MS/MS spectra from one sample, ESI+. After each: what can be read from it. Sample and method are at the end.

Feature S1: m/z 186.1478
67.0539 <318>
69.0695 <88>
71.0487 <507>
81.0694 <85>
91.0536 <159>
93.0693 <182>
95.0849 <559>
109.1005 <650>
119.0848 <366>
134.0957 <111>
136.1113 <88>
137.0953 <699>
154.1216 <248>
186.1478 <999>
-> Composition C10H20NO2+; not identified further. (p = 1.00). RT = 330 s.
Assigned peaks: 67.0539: C5H7+ | 69.0695: C5H9+ | 71.0487: C4H7O+ | 81.0694: C6H9+ | 91.0536: C7H7+ | 93.0693: C7H9+ | 95.0849: C7H11+ | 109.1005: C8H13+ | 119.0848: C9H11+ | 134.0957: C9H12N+ | 136.1113: C9H14N+ | 137.0953: C9H13O+ | 154.1216: C9H16NO+ | 186.1478: C10H20NO2+ (precursor)

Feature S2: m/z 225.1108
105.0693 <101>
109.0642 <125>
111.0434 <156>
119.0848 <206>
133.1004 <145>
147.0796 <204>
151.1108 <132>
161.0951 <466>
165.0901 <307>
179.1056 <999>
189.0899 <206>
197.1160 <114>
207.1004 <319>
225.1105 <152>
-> Composition C12H17O4+; not identified further. (p = 1.00). RT = 331 s.
Assigned peaks: 105.0693: C8H9+ | 109.0642: C7H9O+ | 111.0434: C6H7O2+ | 119.0848: C9H11+ | 133.1004: C10H13+ | 147.0796: C10H11O+ | 151.1108: C10H15O+ | 161.0951: C11H13O+ | 165.0901: C10H13O2+ | 179.1056: C11H15O2+ | 189.0899: C12H13O2+ | 197.1160: C11H17O3+ | 207.1004: C12H15O3+ | 225.1105: C12H17O4+ (precursor)

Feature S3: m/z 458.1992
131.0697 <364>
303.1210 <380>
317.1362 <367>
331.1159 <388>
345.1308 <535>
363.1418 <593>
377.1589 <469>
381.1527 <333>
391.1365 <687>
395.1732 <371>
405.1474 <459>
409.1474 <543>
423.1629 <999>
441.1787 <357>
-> Likely formula C21H28O10 ([M+NH4]+, ion C21H32NO10+). (p = 0.94). RT = 331 s.
Assigned peaks: 131.0697: C6H11O3+ | 317.1362: C18H21O5+ | 331.1159: C18H19O6+ | 345.1308: C19H21O6+ | 363.1418: C19H23O7+ | 381.1527: C19H25O8+ | 391.1365: C20H23O8+ | 409.1474: C20H25O9+ | 423.1629: C21H27O9+

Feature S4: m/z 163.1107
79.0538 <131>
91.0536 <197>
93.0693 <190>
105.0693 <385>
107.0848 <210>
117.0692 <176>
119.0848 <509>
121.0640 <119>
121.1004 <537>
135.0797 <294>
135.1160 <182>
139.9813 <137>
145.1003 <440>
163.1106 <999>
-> Composition C11H15O+; not identified further. (p = 1.00). RT = 333 s.
Assigned peaks: 79.0538: C6H7+ | 91.0536: C7H7+ | 93.0693: C7H9+ | 105.0693: C8H9+ | 107.0848: C8H11+ | 117.0692: C9H9+ | 119.0848: C9H11+ | 121.0640: C8H9O+ | 121.1004: C9H13+ | 135.0797: C9H11O+ | 135.1160: C10H15+ | 145.1003: C11H13+

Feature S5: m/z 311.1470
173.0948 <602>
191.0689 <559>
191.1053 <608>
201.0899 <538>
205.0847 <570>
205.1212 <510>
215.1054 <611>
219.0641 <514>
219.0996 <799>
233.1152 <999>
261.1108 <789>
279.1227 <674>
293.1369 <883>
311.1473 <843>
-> Likely formula C16H22O6 ([M+H]+, ion C16H23O6+). (p = 0.92). RT = 335 s.
Assigned peaks: 173.0948: C12H13O+ | 191.0689: C11H11O3+ | 191.1053: C12H15O2+ | 201.0899: C13H13O2+ | 205.0847: C12H13O3+ | 205.1212: C13H17O2+ | 215.1054: C14H15O2+ | 219.0996: C13H15O3+ | 233.1152: C14H17O3+ | 261.1108: C15H17O4+ | 293.1369: C16H21O5+ | 311.1473: C16H23O6+ (precursor)

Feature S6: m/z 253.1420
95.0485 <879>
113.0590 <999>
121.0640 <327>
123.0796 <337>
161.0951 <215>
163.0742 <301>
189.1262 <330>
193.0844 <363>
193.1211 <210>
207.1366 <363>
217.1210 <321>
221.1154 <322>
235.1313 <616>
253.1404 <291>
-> Composition C14H21O4+; not identified further. (p = 1.00). RT = 335 s.
Assigned peaks: 95.0485: C6H7O+ | 113.0590: C6H9O2+ | 121.0640: C8H9O+ | 123.0796: C8H11O+ | 161.0951: C11H13O+ | 163.0742: C10H11O2+ | 189.1262: C13H17O+ | 193.0844: C11H13O3+ | 193.1211: C12H17O2+ | 207.1366: C13H19O2+ | 217.1210: C14H17O2+ | 221.1154: C13H17O3+ | 235.1313: C14H19O3+ | 253.1404: C14H21O4+ (precursor)

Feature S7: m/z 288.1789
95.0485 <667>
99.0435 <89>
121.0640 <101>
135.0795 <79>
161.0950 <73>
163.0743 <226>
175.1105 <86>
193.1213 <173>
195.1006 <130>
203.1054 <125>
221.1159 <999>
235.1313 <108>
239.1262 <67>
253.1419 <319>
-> Likely formula C14H22O5 ([M+NH4]+, ion C14H26NO5+). (p = 0.99). RT = 335 s.
Assigned peaks: 95.0485: C6H7O+ | 99.0435: C5H7O2+ | 121.0640: C8H9O+ | 135.0795: C9H11O+ | 161.0950: C11H13O+ | 175.1105: C12H15O+ | 193.1213: C12H17O2+ | 195.1006: C11H15O3+ | 203.1054: C13H15O2+ | 221.1159: C13H17O3+ | 235.1313: C14H19O3+ | 239.1262: C13H19O4+ | 253.1419: C14H21O4+

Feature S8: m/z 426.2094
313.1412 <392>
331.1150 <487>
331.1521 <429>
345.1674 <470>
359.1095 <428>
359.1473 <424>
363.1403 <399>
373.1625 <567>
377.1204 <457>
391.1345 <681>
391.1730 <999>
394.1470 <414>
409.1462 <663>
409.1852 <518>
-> Likely formula C21H28O8 ([M+NH4]+, ion C21H32NO8+). (p = 0.97). RT = 336 s.
Assigned peaks: 313.1412: C19H21O4+ | 331.1150: C18H19O6+ | 331.1521: C19H23O5+ | 345.1674: C20H25O5+ | 359.1473: C20H23O6+ | 373.1625: C21H25O6+ | 391.1730: C21H27O7+

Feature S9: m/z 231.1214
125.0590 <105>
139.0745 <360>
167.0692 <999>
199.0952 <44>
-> Likely formula C11H18O5 ([M+H]+, ion C11H19O5+). (p = 0.96). RT = 337 s.
Assigned peaks: 125.0590: C7H9O2+ | 139.0745: C8H11O2+ | 167.0692: C9H11O3+ | 199.0952: C10H15O4+

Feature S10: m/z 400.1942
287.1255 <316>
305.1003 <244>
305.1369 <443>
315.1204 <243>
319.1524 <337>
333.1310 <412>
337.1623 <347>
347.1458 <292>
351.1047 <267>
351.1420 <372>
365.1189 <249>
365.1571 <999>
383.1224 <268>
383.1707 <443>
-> Likely formula C19H26O8 ([M+NH4]+, ion C19H30NO8+). (p = 0.98). RT = 337 s.
Assigned peaks: 287.1255: C17H19O4+ | 305.1003: C16H17O6+ | 305.1369: C17H21O5+ | 315.1204: C18H19O5+ | 319.1524: C18H23O5+ | 333.1310: C18H21O6+ | 337.1623: C18H25O6+ | 351.1420: C18H23O7+ | 365.1571: C19H25O7+

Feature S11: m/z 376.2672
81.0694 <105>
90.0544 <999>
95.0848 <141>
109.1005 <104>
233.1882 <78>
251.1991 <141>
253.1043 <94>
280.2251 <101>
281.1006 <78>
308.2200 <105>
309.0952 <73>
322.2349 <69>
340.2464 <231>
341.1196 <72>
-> Likely formula C19H37NO6 ([M+H]+, ion C19H38NO6+). Likely class: Carboxylic acids and derivatives. (p = 0.94). RT = 337 s.
Assigned peaks: 81.0694: C6H9+ | 90.0544: C3H8NO2+ | 95.0848: C7H11+ | 109.1005: C8H13+ | 233.1882: C16H25O+ | 251.1991: C16H27O2+ | 280.2251: C17H30NO2+ | 308.2200: C18H30NO3+ | 322.2349: C19H32NO3+ | 340.2464: C19H34NO4+

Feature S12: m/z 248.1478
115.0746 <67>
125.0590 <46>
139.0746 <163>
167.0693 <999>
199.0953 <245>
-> Likely formula C11H18O5 ([M+NH4]+, ion C11H22NO5+). (p = 0.95). RT = 337 s.
Assigned peaks: 115.0746: C6H11O2+ | 125.0590: C7H9O2+ | 139.0746: C8H11O2+ | 167.0693: C9H11O3+ | 199.0953: C10H15O4+

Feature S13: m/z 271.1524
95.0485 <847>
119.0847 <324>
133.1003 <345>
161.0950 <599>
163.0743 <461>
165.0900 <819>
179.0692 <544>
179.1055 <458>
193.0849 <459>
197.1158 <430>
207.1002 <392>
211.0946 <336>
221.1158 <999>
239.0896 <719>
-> Likely formula C14H22O5 ([M+H]+, ion C14H23O5+). (p = 0.91). RT = 338 s.
Assigned peaks: 95.0485: C6H7O+ | 119.0847: C9H11+ | 133.1003: C10H13+ | 161.0950: C11H13O+ | 165.0900: C10H13O2+ | 179.1055: C11H15O2+ | 193.0849: C11H13O3+ | 197.1158: C11H17O3+ | 207.1002: C12H15O3+ | 211.0946: C11H15O4+ | 221.1158: C13H17O3+

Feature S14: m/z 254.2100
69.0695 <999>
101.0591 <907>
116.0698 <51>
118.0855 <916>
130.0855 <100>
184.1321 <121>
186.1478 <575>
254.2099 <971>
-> Composition C15H28NO2+; not identified further. (p = 1.00). RT = 338 s.
Assigned peaks: 69.0695: C5H9+ | 101.0591: C5H9O2+ | 116.0698: C5H10NO2+ | 118.0855: C5H12NO2+ | 130.0855: C6H12NO2+ | 184.1321: C10H18NO2+ | 186.1478: C10H20NO2+ | 254.2099: C15H28NO2+ (precursor)

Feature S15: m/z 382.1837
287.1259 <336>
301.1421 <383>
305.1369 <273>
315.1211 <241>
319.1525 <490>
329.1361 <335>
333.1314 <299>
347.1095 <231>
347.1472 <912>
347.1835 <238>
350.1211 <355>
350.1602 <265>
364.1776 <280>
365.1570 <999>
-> Likely formula C19H24O7 ([M+NH4]+, ion C19H28NO7+). (p = 0.90). RT = 338 s.
Assigned peaks: 287.1259: C17H19O4+ | 301.1421: C18H21O4+ | 305.1369: C17H21O5+ | 315.1211: C18H19O5+ | 319.1525: C18H23O5+ | 329.1361: C19H21O5+ | 333.1314: C18H21O6+ | 347.1472: C19H23O6+ | 365.1570: C19H25O7+

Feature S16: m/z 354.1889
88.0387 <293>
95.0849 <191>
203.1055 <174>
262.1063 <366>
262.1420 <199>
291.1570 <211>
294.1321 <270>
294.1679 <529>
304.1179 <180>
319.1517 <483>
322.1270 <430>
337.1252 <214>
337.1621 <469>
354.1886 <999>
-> Composition C18H28NO6+; not identified further. (p = 0.97). RT = 340 s.
Assigned peaks: 95.0849: C7H11+ | 203.1055: C13H15O2+ | 262.1420: C15H20NO3+ | 291.1570: C17H23O4+ | 294.1321: C15H20NO5+ | 294.1679: C16H24NO4+ | 319.1517: C18H23O5+ | 337.1621: C18H25O6+ | 354.1886: C18H28NO6+ (precursor)

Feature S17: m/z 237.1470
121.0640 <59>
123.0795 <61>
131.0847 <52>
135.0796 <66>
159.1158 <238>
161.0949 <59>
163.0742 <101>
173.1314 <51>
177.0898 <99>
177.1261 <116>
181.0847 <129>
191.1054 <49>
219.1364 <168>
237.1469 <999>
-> Likely formula C14H20O3 ([M+H]+, ion C14H21O3+). (p = 0.89). RT = 340 s.
Assigned peaks: 121.0640: C8H9O+ | 123.0795: C8H11O+ | 131.0847: C10H11+ | 135.0796: C9H11O+ | 159.1158: C12H15+ | 161.0949: C11H13O+ | 163.0742: C10H11O2+ | 173.1314: C13H17+ | 177.0898: C11H13O2+ | 177.1261: C12H17O+ | 181.0847: C10H13O3+ | 191.1054: C12H15O2+ | 219.1364: C14H19O2+ | 237.1469: C14H21O3+ (precursor)

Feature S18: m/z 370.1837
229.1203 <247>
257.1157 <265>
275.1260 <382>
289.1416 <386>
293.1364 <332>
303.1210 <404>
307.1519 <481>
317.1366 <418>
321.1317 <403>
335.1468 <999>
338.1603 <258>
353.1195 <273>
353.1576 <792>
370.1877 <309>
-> Composition C18H28NO7+; not identified further. (p = 1.00). RT = 340 s.
Assigned peaks: 229.1203: C15H17O2+ | 257.1157: C16H17O3+ | 275.1260: C16H19O4+ | 289.1416: C17H21O4+ | 293.1364: C16H21O5+ | 303.1210: C17H19O5+ | 307.1519: C17H23O5+ | 317.1366: C18H21O5+ | 321.1317: C17H21O6+ | 335.1468: C18H23O6+ | 353.1576: C18H25O7+ | 370.1877: C18H28NO7+ (precursor)

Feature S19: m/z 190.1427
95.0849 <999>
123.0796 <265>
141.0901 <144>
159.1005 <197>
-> Composition C9H20NO3+; not identified further. (p = 1.00). RT = 341 s.
Assigned peaks: 95.0849: C7H11+ | 123.0796: C8H11O+ | 141.0901: C8H13O2+ | 159.1005: C8H15O3+

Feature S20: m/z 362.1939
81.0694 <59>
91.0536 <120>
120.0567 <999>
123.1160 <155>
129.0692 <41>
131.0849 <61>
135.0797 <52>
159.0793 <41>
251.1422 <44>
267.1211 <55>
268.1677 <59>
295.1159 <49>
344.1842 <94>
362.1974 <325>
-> Composition C20H28NO5+; not identified further. (p = 1.00). RT = 341 s.
Assigned peaks: 81.0694: C6H9+ | 91.0536: C7H7+ | 120.0567: C8H8O+• | 123.1160: C9H15+ | 129.0692: C10H9+ | 131.0849: C10H11+ | 135.0797: C9H11O+ | 159.0793: C11H11O+ | 251.1422: C18H19O+ | 267.1211: C14H19O5+ | 268.1677: C18H22NO+ | 344.1842: C20H26NO4+ | 362.1974: C20H28NO5+ (precursor)

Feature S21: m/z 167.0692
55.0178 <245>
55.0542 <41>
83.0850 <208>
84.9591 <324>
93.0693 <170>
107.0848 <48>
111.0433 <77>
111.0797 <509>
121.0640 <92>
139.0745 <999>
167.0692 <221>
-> Composition C9H11O3+; not identified further. (p = 1.00). RT = 342 s.
Assigned peaks: 55.0178: C3H3O+ | 55.0542: C4H7+ | 83.0850: C6H11+ | 93.0693: C7H9+ | 111.0433: C6H7O2+ | 111.0797: C7H11O+ | 121.0640: C8H9O+ | 139.0745: C8H11O2+ | 167.0692: C9H11O3+ (precursor)

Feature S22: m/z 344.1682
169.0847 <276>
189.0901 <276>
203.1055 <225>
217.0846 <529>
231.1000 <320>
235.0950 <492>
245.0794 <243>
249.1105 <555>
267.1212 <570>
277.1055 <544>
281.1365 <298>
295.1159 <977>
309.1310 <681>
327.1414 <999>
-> Likely formula C16H22O7 ([M+NH4]+, ion C16H26NO7+). (p = 0.98). RT = 342 s.
Assigned peaks: 169.0847: C9H13O3+ | 189.0901: C12H13O2+ | 203.1055: C13H15O2+ | 217.0846: C13H13O3+ | 231.1000: C14H15O3+ | 235.0950: C13H15O4+ | 245.0794: C14H13O4+ | 249.1105: C14H17O4+ | 267.1212: C14H19O5+ | 277.1055: C15H17O5+ | 281.1365: C15H21O5+ | 295.1159: C15H19O6+ | 309.1310: C16H21O6+ | 327.1414: C16H23O7+

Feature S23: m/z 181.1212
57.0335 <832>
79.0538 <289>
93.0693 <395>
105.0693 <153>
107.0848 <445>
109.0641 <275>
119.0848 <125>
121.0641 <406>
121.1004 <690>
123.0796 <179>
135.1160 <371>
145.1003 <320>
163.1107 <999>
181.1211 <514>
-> Composition C11H17O2+; not identified further. Likely class: Benzofurans. May be an in-source fragment. (p = 1.00). RT = 343 s.
Assigned peaks: 57.0335: C3H5O+ | 79.0538: C6H7+ | 93.0693: C7H9+ | 105.0693: C8H9+ | 107.0848: C8H11+ | 109.0641: C7H9O+ | 119.0848: C9H11+ | 121.0641: C8H9O+ | 121.1004: C9H13+ | 123.0796: C8H11O+ | 135.1160: C10H15+ | 145.1003: C11H13+ | 163.1107: C11H15O+ | 181.1211: C11H17O2+ (precursor)

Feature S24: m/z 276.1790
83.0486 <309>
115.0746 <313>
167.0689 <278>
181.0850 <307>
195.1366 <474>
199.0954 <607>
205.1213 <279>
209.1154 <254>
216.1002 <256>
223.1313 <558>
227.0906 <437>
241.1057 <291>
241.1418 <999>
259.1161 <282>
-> Likely formula C13H22O5 ([M+NH4]+, ion C13H26NO5+). (p = 0.99). RT = 343 s.
Assigned peaks: 83.0486: C5H7O+ | 115.0746: C6H11O2+ | 181.0850: C10H13O3+ | 195.1366: C12H19O2+ | 199.0954: C10H15O4+ | 205.1213: C13H17O2+ | 209.1154: C12H17O3+ | 223.1313: C13H19O3+ | 241.1418: C13H21O4+

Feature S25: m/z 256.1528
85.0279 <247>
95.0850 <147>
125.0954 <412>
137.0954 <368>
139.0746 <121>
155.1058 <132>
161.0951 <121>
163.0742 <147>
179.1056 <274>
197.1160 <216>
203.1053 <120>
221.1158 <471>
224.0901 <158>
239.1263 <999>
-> Composition C13H22NO4+; not identified further. (p = 1.00). RT = 343 s.
Assigned peaks: 85.0279: C4H5O2+ | 95.0850: C7H11+ | 125.0954: C8H13O+ | 137.0954: C9H13O+ | 139.0746: C8H11O2+ | 155.1058: C9H15O2+ | 161.0951: C11H13O+ | 163.0742: C10H11O2+ | 179.1056: C11H15O2+ | 197.1160: C11H17O3+ | 203.1053: C13H15O2+ | 221.1158: C13H17O3+ | 239.1263: C13H19O4+

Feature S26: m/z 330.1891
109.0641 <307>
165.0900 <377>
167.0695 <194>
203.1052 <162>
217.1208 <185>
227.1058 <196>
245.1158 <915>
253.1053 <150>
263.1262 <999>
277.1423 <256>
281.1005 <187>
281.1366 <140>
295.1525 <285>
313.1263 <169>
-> Likely formula C16H24O6 ([M+NH4]+, ion C16H28NO6+). (p = 0.99). RT = 344 s.
Assigned peaks: 109.0641: C7H9O+ | 165.0900: C10H13O2+ | 167.0695: C9H11O3+ | 203.1052: C13H15O2+ | 217.1208: C14H17O2+ | 227.1058: C15H15O2+ | 245.1158: C15H17O3+ | 253.1053: C13H17O5+ | 263.1262: C15H19O4+ | 277.1423: C16H21O4+ | 281.1366: C15H21O5+ | 295.1525: C16H23O5+

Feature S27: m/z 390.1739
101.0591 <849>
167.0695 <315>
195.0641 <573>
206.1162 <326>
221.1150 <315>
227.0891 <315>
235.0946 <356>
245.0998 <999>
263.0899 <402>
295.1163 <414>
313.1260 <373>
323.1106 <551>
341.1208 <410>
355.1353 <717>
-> Composition C17H28NO9+; not identified further. (p = 0.99). RT = 345 s.
Assigned peaks: 101.0591: C5H9O2+ | 167.0695: C9H11O3+ | 195.0641: C10H11O4+ | 206.1162: C12H16NO2+ | 221.1150: C13H17O3+ | 227.0891: C11H15O5+ | 245.0998: C11H17O6+ | 263.0899: C14H15O5+ | 295.1163: C15H19O6+ | 313.1260: C15H21O7+ | 323.1106: C16H19O7+ | 341.1208: C16H21O8+

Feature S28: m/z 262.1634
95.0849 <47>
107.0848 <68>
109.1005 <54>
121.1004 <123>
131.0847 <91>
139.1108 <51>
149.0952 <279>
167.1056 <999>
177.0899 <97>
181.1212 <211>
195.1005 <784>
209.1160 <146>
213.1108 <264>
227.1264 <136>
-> Likely formula C12H20O5 ([M+NH4]+, ion C12H24NO5+). (p = 0.99). RT = 345 s.
Assigned peaks: 95.0849: C7H11+ | 107.0848: C8H11+ | 109.1005: C8H13+ | 121.1004: C9H13+ | 131.0847: C10H11+ | 139.1108: C9H15O+ | 149.0952: C10H13O+ | 167.1056: C10H15O2+ | 177.0899: C11H13O2+ | 181.1212: C11H17O2+ | 195.1005: C11H15O3+ | 209.1160: C12H17O3+ | 213.1108: C11H17O4+ | 227.1264: C12H19O4+

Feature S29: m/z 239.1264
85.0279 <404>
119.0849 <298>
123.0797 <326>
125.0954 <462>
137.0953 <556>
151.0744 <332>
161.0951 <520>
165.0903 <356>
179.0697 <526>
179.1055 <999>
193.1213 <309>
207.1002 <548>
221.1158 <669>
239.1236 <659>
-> No confident match or formula. RT = 346 s

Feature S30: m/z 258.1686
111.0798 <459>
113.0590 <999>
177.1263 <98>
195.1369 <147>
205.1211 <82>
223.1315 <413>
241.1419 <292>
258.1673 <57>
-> Composition C13H24NO4+; not identified further. Likely class: Lactones. (p = 1.00). RT = 349 s.
Assigned peaks: 111.0798: C7H11O+ | 113.0590: C6H9O2+ | 177.1263: C12H17O+ | 195.1369: C12H19O2+ | 205.1211: C13H17O2+ | 223.1315: C13H19O3+ | 241.1419: C13H21O4+ | 258.1673: C13H24NO4+ (precursor)

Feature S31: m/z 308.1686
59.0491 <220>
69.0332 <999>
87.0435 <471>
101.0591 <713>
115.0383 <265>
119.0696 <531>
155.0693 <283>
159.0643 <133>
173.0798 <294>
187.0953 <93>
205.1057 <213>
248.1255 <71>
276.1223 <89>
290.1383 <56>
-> Likely formula C13H22O7 ([M+NH4]+, ion C13H26NO7+). Likely class: Carboxylic acids and derivatives. (p = 0.97). RT = 349 s.
Structure candidates for C13H22O7 [M+NH4]+, most likely first: COC(=O)CC(C)OC(=O)CC(C)OC(=O)CC(C)O: 46% | not listed: 54%
Assigned peaks: 59.0491: C3H7O+ | 69.0332: C4H5O+ | 87.0435: C4H7O2+ | 101.0591: C5H9O2+ | 115.0383: C5H7O3+ | 119.0696: C5H11O3+ | 155.0693: C8H11O3+ | 159.0643: C7H11O4+ | 173.0798: C8H13O4+ | 187.0953: C9H15O4+ | 205.1057: C9H17O5+

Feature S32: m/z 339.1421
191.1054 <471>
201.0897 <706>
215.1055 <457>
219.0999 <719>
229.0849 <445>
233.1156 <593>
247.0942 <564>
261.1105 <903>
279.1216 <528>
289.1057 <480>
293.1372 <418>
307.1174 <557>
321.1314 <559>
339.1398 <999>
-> Composition C17H23O7+; not identified further. (p = 1.00). RT = 349 s.
Assigned peaks: 191.1054: C12H15O2+ | 201.0897: C13H13O2+ | 215.1055: C14H15O2+ | 219.0999: C13H15O3+ | 229.0849: C14H13O3+ | 233.1156: C14H17O3+ | 247.0942: C14H15O4+ | 261.1105: C15H17O4+ | 279.1216: C15H19O5+ | 289.1057: C16H17O5+ | 293.1372: C16H21O5+ | 321.1314: C17H21O6+ | 339.1398: C17H23O7+ (precursor)

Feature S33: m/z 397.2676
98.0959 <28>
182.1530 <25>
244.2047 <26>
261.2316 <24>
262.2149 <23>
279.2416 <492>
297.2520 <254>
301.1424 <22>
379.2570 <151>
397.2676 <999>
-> Ion formula probably C21H37N2O5+. (p = 0.57). RT = 352 s.
Assigned peaks: 98.0959: C6H12N+ | 182.1530: C11H20NO+ | 244.2047: C17H26N+ | 261.2316: C17H29N2+ | 262.2149: C17H28NO+ | 279.2416: C17H31N2O+ | 297.2520: C17H33N2O2+ | 379.2570: C21H35N2O4+ | 397.2676: C21H37N2O5+ (precursor)

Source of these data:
Listed for the study as a whole: environmental samples, Synechococcus
Mass spectrometer: Q Exactive Plus
Preparation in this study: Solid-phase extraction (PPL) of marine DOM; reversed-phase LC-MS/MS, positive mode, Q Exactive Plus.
Sample: material: marine dissolved organic matter; method: positive mode MS2, Q Exactive Plus
Title: DOM Inter-Laboratory-LCMS-2021-Lab030
Repository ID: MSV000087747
